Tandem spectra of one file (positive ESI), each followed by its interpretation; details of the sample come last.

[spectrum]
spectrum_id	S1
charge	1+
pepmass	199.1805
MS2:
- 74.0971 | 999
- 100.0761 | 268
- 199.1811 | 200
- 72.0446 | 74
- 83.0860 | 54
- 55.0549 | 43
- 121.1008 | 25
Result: Likely formula C11H22N2O ([M+H]+, ion C11H23N2O+). Class: Organic carbonic acids and derivatives. (p = 0.96). Elutes at 931 s.
Assigned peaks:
  55.0549 C4H7+ (loss of C7H16N2O)
  72.0446 C3H6NO+ (loss of C8H17N)
  74.0971 C4H12N+ (loss of C7H11NO)
  83.0860 C6H11+ (loss of C5H12N2O)
  100.0761 C5H10NO+ (loss of C6H13N)
  199.1811 C11H23N2O+ (precursor)
Candidates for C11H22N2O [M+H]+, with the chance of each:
  3-cyclohexyl-1,1-diethylurea, CCN(CC)C(=O)NC1CCCCC1, p=0.20
  not listed, p=0.80

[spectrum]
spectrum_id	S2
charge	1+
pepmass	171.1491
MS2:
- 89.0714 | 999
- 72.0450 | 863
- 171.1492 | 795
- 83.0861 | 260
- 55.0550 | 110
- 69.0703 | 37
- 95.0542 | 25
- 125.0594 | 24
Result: Likely formula C9H18N2O ([M+H]+, ion C9H19N2O+). (p = 0.90). Elutes at 937 s.
Assigned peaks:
  55.0550 C4H7+ (loss of C5H12N2O)
  72.0450 C3H6NO+ (loss of C6H13N)
  83.0861 C6H11+ (loss of C3H8N2O)
  89.0714 C3H9N2O+ (loss of C6H10)
  171.1492 C9H19N2O+ (precursor)
Candidates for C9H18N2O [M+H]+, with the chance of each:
  3-Cyclohexyl-1,1-dimethylurea, CN(C)C(=O)NC1CCCCC1, p=0.19
  not listed, p=0.81

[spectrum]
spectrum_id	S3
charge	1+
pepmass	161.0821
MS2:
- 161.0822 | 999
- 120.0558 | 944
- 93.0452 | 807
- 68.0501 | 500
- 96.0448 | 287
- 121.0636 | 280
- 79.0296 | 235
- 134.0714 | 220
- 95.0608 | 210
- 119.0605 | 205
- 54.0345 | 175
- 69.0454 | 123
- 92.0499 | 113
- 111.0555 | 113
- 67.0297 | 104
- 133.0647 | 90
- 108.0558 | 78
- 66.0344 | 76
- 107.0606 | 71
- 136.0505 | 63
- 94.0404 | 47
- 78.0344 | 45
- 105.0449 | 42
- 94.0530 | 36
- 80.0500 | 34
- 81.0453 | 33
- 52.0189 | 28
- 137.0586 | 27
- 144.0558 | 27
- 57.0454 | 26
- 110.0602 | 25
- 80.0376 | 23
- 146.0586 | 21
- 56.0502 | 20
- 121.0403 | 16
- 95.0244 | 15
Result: The ion is C8H9N4+. (p = 1.00). Elutes at 926 s.
Assigned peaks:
  54.0345 C3H4N+ (loss of C5H5N3)
  66.0344 C4H4N+ (loss of C4H5N3)
  67.0297 C3H3N2+ (loss of C5H6N2)
  68.0501 C4H6N+ (loss of C4H3N3)
  69.0454 C3H5N2+ (loss of C5H4N2)
  78.0344 C5H4N+ (loss of C3H5N3)
  79.0296 C4H3N2+ (loss of C4H6N2)
  92.0499 C6H6N+ (loss of C2H3N3)
  93.0452 C5H5N2+ (loss of C3H4N2)
  94.0404 C4H4N3+ (loss of C4H5N)
  95.0608 C5H7N2+ (loss of C3H2N2)
  105.0449 C6H5N2+ (loss of C2H4N2)
  107.0606 C6H7N2+ (loss of C2H2N2)
  108.0558 C5H6N3+ (loss of C3H3N)
  119.0605 C7H7N2+ (loss of CH2N2)
  120.0558 C6H6N3+ (loss of C2H3N)
  121.0636 C6H7N3+•
  134.0714 C7H8N3+ (loss of HCN)
  161.0822 C8H9N4+ (precursor)

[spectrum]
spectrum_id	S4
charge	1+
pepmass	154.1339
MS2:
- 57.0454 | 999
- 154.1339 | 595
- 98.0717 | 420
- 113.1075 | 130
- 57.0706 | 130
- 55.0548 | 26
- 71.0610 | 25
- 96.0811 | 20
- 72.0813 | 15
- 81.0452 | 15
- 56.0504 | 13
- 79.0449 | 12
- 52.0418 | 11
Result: Likely formula C8H15N3 ([M+H]+, ion C8H16N3+). (p = 0.91). Elutes at 932 s.
Assigned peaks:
  57.0454 C2H5N2+ (loss of C6H11N)
  57.0706 C4H9+ (loss of C4H7N3)
  98.0717 C4H8N3+ (loss of C4H8)
  113.1075 C6H13N2+ (loss of C2H3N)
  154.1339 C8H16N3+ (precursor)

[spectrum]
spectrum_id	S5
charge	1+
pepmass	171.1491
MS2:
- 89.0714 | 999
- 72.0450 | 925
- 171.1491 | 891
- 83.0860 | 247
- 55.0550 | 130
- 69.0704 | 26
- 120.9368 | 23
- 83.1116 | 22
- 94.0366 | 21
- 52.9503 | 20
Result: Likely formula C9H18N2O ([M+H]+, ion C9H19N2O+). (p = 0.90). Elutes at 932 s.
Assigned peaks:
  55.0550 C4H7+ (loss of C5H12N2O)
  72.0450 C3H6NO+ (loss of C6H13N)
  83.0860 C6H11+ (loss of C3H8N2O)
  89.0714 C3H9N2O+ (loss of C6H10)
  171.1491 C9H19N2O+ (precursor)
Candidates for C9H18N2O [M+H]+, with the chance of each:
  3-Cyclohexyl-1,1-dimethylurea, CN(C)C(=O)NC1CCCCC1, p=0.19
  not listed, p=0.81

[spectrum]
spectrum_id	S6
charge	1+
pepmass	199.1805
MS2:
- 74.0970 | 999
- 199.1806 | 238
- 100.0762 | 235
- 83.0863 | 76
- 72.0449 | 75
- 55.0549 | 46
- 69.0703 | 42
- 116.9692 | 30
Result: Likely formula C11H22N2O ([M+H]+, ion C11H23N2O+). Class: Organic carbonic acids and derivatives. (p = 0.96). Elutes at 925 s.
Assigned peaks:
  55.0549 C4H7+ (loss of C7H16N2O)
  69.0703 C5H9+ (loss of C6H14N2O)
  72.0449 C3H6NO+ (loss of C8H17N)
  74.0970 C4H12N+ (loss of C7H11NO)
  83.0863 C6H11+ (loss of C5H12N2O)
  100.0762 C5H10NO+ (loss of C6H13N)
  199.1806 C11H23N2O+ (precursor)
Candidates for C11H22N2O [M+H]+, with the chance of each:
  3-cyclohexyl-1,1-diethylurea, CCN(CC)C(=O)NC1CCCCC1, p=0.20
  not listed, p=0.80

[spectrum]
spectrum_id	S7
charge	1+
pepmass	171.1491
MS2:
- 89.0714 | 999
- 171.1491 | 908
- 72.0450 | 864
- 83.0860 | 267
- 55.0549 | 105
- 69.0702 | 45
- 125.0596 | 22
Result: Likely formula C9H18N2O ([M+H]+, ion C9H19N2O+). (p = 0.90). Elutes at 926 s.
Assigned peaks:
  55.0549 C4H7+ (loss of C5H12N2O)
  69.0702 C5H9+ (loss of C4H10N2O)
  72.0450 C3H6NO+ (loss of C6H13N)
  83.0860 C6H11+ (loss of C3H8N2O)
  89.0714 C3H9N2O+ (loss of C6H10)
  171.1491 C9H19N2O+ (precursor)
Candidates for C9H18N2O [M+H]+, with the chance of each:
  3-Cyclohexyl-1,1-dimethylurea, CN(C)C(=O)NC1CCCCC1, p=0.19
  not listed, p=0.81

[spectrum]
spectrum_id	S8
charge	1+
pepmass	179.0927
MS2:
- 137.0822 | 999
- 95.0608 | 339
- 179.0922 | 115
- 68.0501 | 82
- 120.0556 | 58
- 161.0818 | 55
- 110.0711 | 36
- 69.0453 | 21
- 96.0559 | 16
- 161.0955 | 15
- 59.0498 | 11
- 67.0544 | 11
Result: The ion is C8H11N4O+. (p = 1.00). Elutes at 934 s.
Assigned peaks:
  68.0501 C4H6N+ (loss of C4H5N3O)
  95.0608 C5H7N2+ (loss of C3H4N2O)
  120.0556 C6H6N3+ (loss of C2H5NO)
  137.0822 C6H9N4+ (loss of C2H2O)
  161.0818 C8H9N4+ (loss of H2O)
  179.0922 C8H11N4O+ (precursor)

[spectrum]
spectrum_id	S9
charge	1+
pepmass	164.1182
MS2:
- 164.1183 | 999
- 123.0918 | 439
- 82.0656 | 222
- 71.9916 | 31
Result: The ion is C9H14N3+. (p = 0.99). Elutes at 935 s.
Assigned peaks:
  82.0656 C5H8N+ (loss of C4H6N2)
  123.0918 C7H11N2+ (loss of C2H3N)
  164.1183 C9H14N3+ (precursor)

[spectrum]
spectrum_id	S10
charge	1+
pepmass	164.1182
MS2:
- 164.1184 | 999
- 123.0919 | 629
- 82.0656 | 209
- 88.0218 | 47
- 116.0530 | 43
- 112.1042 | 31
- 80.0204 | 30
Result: The ion is C9H14N3+. (p = 1.00). Elutes at 929 s.
Assigned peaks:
  82.0656 C5H8N+ (loss of C4H6N2)
  123.0919 C7H11N2+ (loss of C2H3N)
  164.1184 C9H14N3+ (precursor)

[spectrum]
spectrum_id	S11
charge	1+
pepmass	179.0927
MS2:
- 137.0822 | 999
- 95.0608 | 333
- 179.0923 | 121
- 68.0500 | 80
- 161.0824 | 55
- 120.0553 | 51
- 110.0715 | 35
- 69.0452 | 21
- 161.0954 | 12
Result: The ion is C8H11N4O+. (p = 1.00). Elutes at 924 s.
Assigned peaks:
  68.0500 C4H6N+ (loss of C4H5N3O)
  95.0608 C5H7N2+ (loss of C3H4N2O)
  120.0553 C6H6N3+ (loss of C2H5NO)
  137.0822 C6H9N4+ (loss of C2H2O)
  161.0824 C8H9N4+ (loss of H2O)
  179.0923 C8H11N4O+ (precursor)

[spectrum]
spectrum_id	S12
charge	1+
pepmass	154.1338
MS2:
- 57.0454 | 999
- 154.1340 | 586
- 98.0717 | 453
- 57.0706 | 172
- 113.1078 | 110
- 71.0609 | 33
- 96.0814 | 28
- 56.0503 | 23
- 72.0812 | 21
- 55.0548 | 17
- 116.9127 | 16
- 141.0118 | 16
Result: Likely formula C8H15N3 ([M+H]+, ion C8H16N3+). (p = 0.90). Elutes at 926 s.
Assigned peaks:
  57.0454 C2H5N2+ (loss of C6H11N)
  57.0706 C4H9+ (loss of C4H7N3)
  98.0717 C4H8N3+ (loss of C4H8)
  113.1078 C6H13N2+ (loss of C2H3N)
  154.1340 C8H16N3+ (precursor)

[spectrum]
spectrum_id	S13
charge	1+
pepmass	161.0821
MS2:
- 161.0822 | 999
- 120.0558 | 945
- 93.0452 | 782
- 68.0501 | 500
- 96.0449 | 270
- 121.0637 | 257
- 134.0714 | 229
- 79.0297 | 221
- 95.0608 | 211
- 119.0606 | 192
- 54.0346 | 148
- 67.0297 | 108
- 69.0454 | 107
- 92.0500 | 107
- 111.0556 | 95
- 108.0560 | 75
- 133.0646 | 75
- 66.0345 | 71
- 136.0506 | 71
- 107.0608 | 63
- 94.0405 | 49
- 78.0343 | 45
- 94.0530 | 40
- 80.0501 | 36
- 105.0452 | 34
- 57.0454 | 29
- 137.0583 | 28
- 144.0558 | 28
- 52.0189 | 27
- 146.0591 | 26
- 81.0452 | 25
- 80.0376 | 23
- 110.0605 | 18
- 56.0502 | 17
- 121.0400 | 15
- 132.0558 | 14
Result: The ion is C8H9N4+. (p = 1.00). Elutes at 936 s.
Assigned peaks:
  54.0346 C3H4N+ (loss of C5H5N3)
  66.0345 C4H4N+ (loss of C4H5N3)
  67.0297 C3H3N2+ (loss of C5H6N2)
  68.0501 C4H6N+ (loss of C4H3N3)
  69.0454 C3H5N2+ (loss of C5H4N2)
  78.0343 C5H4N+ (loss of C3H5N3)
  79.0297 C4H3N2+ (loss of C4H6N2)
  92.0500 C6H6N+ (loss of C2H3N3)
  93.0452 C5H5N2+ (loss of C3H4N2)
  94.0405 C4H4N3+ (loss of C4H5N)
  95.0608 C5H7N2+ (loss of C3H2N2)
  107.0608 C6H7N2+ (loss of C2H2N2)
  108.0560 C5H6N3+ (loss of C3H3N)
  119.0606 C7H7N2+ (loss of CH2N2)
  120.0558 C6H6N3+ (loss of C2H3N)
  121.0637 C6H7N3+•
  134.0714 C7H8N3+ (loss of HCN)
  161.0822 C8H9N4+ (precursor)

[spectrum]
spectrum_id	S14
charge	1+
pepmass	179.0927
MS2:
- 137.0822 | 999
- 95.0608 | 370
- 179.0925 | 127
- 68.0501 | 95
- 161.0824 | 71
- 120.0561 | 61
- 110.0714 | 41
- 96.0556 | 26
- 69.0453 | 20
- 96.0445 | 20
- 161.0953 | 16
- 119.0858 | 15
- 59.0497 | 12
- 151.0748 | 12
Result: The ion is C8H11N4O+. (p = 1.00). Elutes at 929 s.
Assigned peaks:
  68.0501 C4H6N+ (loss of C4H5N3O)
  95.0608 C5H7N2+ (loss of C3H4N2O)
  110.0714 C5H8N3+ (loss of C3H3NO)
  120.0561 C6H6N3+ (loss of C2H5NO)
  137.0822 C6H9N4+ (loss of C2H2O)
  161.0824 C8H9N4+ (loss of H2O)
  179.0925 C8H11N4O+ (precursor)

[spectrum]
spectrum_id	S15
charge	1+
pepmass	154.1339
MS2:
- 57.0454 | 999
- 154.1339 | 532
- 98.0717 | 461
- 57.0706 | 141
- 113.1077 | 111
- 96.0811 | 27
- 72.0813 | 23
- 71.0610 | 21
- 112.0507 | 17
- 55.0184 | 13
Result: Likely formula C8H15N3 ([M+H]+, ion C8H16N3+). (p = 0.90). Elutes at 921 s.
Assigned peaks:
  57.0454 C2H5N2+ (loss of C6H11N)
  57.0706 C4H9+ (loss of C4H7N3)
  98.0717 C4H8N3+ (loss of C4H8)
  113.1077 C6H13N2+ (loss of C2H3N)
  154.1339 C8H16N3+ (precursor)

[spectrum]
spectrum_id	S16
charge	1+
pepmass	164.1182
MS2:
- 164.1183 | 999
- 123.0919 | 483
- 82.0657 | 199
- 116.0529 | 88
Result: The ion is C9H14N3+. (p = 1.00). Elutes at 923 s.
Assigned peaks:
  82.0657 C5H8N+ (loss of C4H6N2)
  123.0919 C7H11N2+ (loss of C2H3N)
  164.1183 C9H14N3+ (precursor)

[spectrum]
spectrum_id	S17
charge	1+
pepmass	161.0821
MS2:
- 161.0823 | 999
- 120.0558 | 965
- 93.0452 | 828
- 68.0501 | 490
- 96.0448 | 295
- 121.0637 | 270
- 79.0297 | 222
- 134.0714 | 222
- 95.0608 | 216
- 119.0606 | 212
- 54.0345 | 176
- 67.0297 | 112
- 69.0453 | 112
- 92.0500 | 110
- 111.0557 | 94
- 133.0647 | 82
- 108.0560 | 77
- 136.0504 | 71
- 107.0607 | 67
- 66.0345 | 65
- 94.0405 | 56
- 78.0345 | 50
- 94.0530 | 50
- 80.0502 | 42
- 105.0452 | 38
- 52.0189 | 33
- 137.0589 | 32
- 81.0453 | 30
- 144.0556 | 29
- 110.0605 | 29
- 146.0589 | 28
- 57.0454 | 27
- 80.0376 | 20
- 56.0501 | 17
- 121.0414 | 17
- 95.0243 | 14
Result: The ion is C8H9N4+. (p = 1.00). Elutes at 931 s.
Assigned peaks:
  54.0345 C3H4N+ (loss of C5H5N3)
  66.0345 C4H4N+ (loss of C4H5N3)
  67.0297 C3H3N2+ (loss of C5H6N2)
  68.0501 C4H6N+ (loss of C4H3N3)
  69.0453 C3H5N2+ (loss of C5H4N2)
  78.0345 C5H4N+ (loss of C3H5N3)
  79.0297 C4H3N2+ (loss of C4H6N2)
  80.0502 C5H6N+ (loss of C3H3N3)
  92.0500 C6H6N+ (loss of C2H3N3)
  93.0452 C5H5N2+ (loss of C3H4N2)
  94.0405 C4H4N3+ (loss of C4H5N)
  95.0608 C5H7N2+ (loss of C3H2N2)
  107.0607 C6H7N2+ (loss of C2H2N2)
  108.0560 C5H6N3+ (loss of C3H3N)
  119.0606 C7H7N2+ (loss of CH2N2)
  120.0558 C6H6N3+ (loss of C2H3N)
  121.0637 C6H7N3+•
  134.0714 C7H8N3+ (loss of HCN)
  161.0823 C8H9N4+ (precursor)

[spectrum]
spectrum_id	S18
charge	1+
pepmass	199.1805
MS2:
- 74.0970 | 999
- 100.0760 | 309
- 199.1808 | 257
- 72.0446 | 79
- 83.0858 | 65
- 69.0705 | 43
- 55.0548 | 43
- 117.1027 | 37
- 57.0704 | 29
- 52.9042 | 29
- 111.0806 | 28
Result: Likely formula C11H22N2O ([M+H]+, ion C11H23N2O+). Class: Organic carbonic acids and derivatives. (p = 0.96). Elutes at 936 s.
Assigned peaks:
  55.0548 C4H7+ (loss of C7H16N2O)
  69.0705 C5H9+ (loss of C6H14N2O)
  72.0446 C3H6NO+ (loss of C8H17N)
  74.0970 C4H12N+ (loss of C7H11NO)
  83.0858 C6H11+ (loss of C5H12N2O)
  100.0760 C5H10NO+ (loss of C6H13N)
  199.1808 C11H23N2O+ (precursor)
Candidates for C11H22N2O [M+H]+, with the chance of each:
  3-cyclohexyl-1,1-diethylurea, CCN(CC)C(=O)NC1CCCCC1, p=0.20
  not listed, p=0.80

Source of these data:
Source given for the study: environmental samples
Acquired on: Q Exactive
Study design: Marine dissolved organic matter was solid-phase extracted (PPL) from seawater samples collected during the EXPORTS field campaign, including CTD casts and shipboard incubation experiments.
Method: LC-MS/MS positive mode, Q Exactive
Setting: CTD cast seawater
Material: seawater dissolved organic matter (PPL extract)
Project: LC-MS/MS based (pos mode) non-targeted Metabolomics from PPL solid-extracted DOM from EXPORTS ReRun
